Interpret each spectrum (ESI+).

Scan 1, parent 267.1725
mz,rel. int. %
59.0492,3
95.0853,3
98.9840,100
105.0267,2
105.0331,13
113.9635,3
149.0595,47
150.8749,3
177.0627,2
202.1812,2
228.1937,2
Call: Ion formula C12H28O4P+; adduct and structure open. Likely class: Organic phosphoric acids and derivatives. Confidence 0.91. tR 645 s.
Chance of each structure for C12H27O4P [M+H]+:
  Tributyl phosphate, CCCCOP(=O)(OCCCC)OCCCC, p=26%
  Triisobutyl phosphate, CC(C)COP(=O)(OCC(C)C)OCC(C)C, p=4%
  something else, p=70%
Peak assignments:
  m/z 98.9840 H4O4P+

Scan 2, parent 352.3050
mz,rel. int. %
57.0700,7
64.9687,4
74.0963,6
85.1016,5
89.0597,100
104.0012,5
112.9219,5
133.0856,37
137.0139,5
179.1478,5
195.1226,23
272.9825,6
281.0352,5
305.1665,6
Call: C18H42NO5+; most likely C18H38O5 as [M+NH4]+. No structure assigned. Likely class: Organooxygen compounds. Confidence 0.94. tR 652 s.
Chance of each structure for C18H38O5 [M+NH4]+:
  2-[2-[2-(2-decan-2-yloxyethoxy)ethoxy]ethoxy]ethanol, CCCCCCCCC(C)OCCOCCOCCOCCO, p=21%
  2-[2-[2-(2-decoxyethoxy)ethoxy]ethoxy]ethanol, CCCCCCCCCCOCCOCCOCCOCCO, p=8%
  2-[2-[2-(2-decan-3-yloxyethoxy)ethoxy]ethoxy]ethanol, CCCCCCCC(CC)OCCOCCOCCOCCO, p=4%
  2-[2-[2-(2-decan-5-yloxyethoxy)ethoxy]ethoxy]ethanol, CCCCCC(CCCC)OCCOCCOCCOCCO, p=3%
  something else, p=64%
Peak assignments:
  m/z 57.0700 C4H9+
  m/z 85.1016 C6H13+
  m/z 195.1226 C8H19O5+

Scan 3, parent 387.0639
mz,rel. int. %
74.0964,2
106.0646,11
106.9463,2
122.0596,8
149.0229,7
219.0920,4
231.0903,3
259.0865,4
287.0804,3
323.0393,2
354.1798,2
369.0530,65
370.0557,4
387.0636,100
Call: C18H15N2O6S+; most likely C18H14N2O6S as [M+H]+. No structure assigned. Likely class: Naphthalenes. Confidence 0.96. tR 671 s.
Chance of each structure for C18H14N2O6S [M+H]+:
  Cc1ccc(N=Nc2c(O)c(C(=O)O)cc3ccccc23)c(S(=O)(=O)O)c1, p=46%
  Cc1ccccc1N=Nc1c(O)c(C(=O)O)cc2cc(S(=O)(=O)O)ccc12 (in silico), p=6%
  something else, p=48%
Peak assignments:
  m/z 106.0646 C7H8N+
  m/z 122.0596 C7H8NO+
  m/z 149.0229 C8H5O3+
  m/z 219.0920 C15H11N2+
  m/z 231.0903 C16H11N2+
  m/z 259.0865 C17H11N2O+
  m/z 287.0804 C18H11N2O2+ loss of H4O4S
  m/z 369.0530 C18H13N2O5S+ loss of H2O
  m/z 387.0636 C18H15N2O6S+ (precursor)

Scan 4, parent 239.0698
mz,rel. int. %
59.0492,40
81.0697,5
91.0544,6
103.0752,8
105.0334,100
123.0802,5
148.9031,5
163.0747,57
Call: Ion formula C15H11O3+; adduct and structure open. Confidence 0.98. tR 673 s.
Peak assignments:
  m/z 91.0544 C7H7+
  m/z 105.0334 C7H5O+

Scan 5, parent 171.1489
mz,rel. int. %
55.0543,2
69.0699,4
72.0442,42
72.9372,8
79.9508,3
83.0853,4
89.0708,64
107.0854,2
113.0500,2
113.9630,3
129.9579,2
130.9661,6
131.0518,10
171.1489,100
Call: C9H19N2O+; most likely C9H18N2O as [M+H]+. No structure assigned. Confidence 0.95. tR 682 s.
Chance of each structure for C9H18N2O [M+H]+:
  3-Cyclohexyl-1,1-dimethylurea, CN(C)C(=O)NC1CCCCC1, p=23%
  something else, p=77%
Peak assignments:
  m/z 69.0699 C5H9+
  m/z 72.0442 C3H6NO+ loss of C6H13N
  m/z 83.0853 C6H11+ loss of C3H8N2O
  m/z 89.0708 C3H9N2O+ loss of C6H10
  m/z 171.1489 C9H19N2O+ (precursor)

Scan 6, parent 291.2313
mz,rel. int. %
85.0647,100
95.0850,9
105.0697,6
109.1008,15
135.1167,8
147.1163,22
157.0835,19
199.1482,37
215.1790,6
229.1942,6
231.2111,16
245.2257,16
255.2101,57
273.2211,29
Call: Ion formula C19H31O2+; adduct and structure open. Confidence 1.00. tR 683 s.
Peak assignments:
  m/z 85.0647 C5H9O+
  m/z 95.0850 C7H11+
  m/z 105.0697 C8H9+
  m/z 109.1008 C8H13+
  m/z 135.1167 C10H15+
  m/z 147.1163 C11H15+
  m/z 215.1790 C16H23+ loss of C3H8O2
  m/z 229.1942 C17H25+ loss of C2H6O2
  m/z 231.2111 C17H27+ loss of C2H4O2
  m/z 245.2257 C18H29+ loss of CH2O2
  m/z 255.2101 C19H27+ loss of 2 H2O
  m/z 273.2211 C19H29O+ loss of H2O

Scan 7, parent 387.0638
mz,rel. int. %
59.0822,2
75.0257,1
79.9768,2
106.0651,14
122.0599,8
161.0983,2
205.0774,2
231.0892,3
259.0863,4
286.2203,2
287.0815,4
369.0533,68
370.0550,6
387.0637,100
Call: C18H15N2O6S+; most likely C18H14N2O6S as [M+H]+. No structure assigned. Likely class: Naphthalenes. Confidence 0.98. tR 692 s.
Chance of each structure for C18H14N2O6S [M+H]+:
  Cc1ccc(N=Nc2c(O)c(C(=O)O)cc3ccccc23)c(S(=O)(=O)O)c1, p=46%
  Cc1ccccc1N=Nc1c(O)c(C(=O)O)cc2cc(S(=O)(=O)O)ccc12 (in silico), p=6%
  something else, p=48%
Peak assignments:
  m/z 106.0651 C7H8N+
  m/z 122.0599 C7H8NO+
  m/z 259.0863 C17H11N2O+
  m/z 287.0815 C18H11N2O2+ loss of H4O4S
  m/z 369.0533 C18H13N2O5S+ loss of H2O
  m/z 387.0637 C18H15N2O6S+ (precursor)

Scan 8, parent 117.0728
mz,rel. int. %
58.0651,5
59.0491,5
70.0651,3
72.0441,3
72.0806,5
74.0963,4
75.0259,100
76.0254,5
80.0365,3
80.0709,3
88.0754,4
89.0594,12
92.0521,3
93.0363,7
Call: Ion formula C6H13S+; adduct and structure open. Another ion of the same compound would help confirm this. Confidence 0.90. tR 712 s.
Peak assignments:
  m/z 75.0259 C3H7S+ loss of C3H6

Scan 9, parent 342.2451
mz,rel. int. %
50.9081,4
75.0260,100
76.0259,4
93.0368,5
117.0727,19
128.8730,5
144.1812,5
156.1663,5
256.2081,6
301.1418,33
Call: Not annotated. tR 758 s.

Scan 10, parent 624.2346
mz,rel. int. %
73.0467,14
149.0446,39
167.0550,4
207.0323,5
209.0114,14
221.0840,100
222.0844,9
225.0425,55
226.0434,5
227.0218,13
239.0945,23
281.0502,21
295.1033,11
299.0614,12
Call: Not annotated. tR 787 s.

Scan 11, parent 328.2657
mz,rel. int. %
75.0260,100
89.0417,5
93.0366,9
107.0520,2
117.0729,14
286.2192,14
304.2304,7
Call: Formula only (level 4): C19H37NOS, [M+H]+. tR 798 s.
Peak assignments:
  m/z 75.0260 C3H7S+
  m/z 89.0417 C4H9S+
  m/z 93.0366 C3H9OS+
  m/z 117.0729 C6H13S+
  m/z 286.2192 C16H32NOS+ loss of C3H6

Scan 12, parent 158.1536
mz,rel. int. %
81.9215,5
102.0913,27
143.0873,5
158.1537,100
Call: C9H20NO+; most likely C9H19NO as [M+H]+. No structure assigned. Confidence 0.90. tR 807 s.
Peak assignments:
  m/z 102.0913 C5H12NO+ loss of C4H8
  m/z 158.1537 C9H20NO+ (precursor)

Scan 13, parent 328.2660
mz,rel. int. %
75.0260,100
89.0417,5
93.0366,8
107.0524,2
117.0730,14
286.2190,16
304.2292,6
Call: C19H38NOS+ fits the precursor and fragments; [M+H]+ of C19H37NOS. Structure not assigned. tR 819 s.
Peak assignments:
  m/z 75.0260 C3H7S+
  m/z 89.0417 C4H9S+
  m/z 93.0366 C3H9OS+
  m/z 117.0730 C6H13S+
  m/z 286.2190 C16H32NOS+ loss of C3H6

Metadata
The study covers: Aspergillaceae sp., Meruliaceae sp.
Instrument: Q Exactive Plus
This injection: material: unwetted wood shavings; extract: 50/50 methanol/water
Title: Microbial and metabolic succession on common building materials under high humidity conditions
Tags: metabolomics, built environment, wood
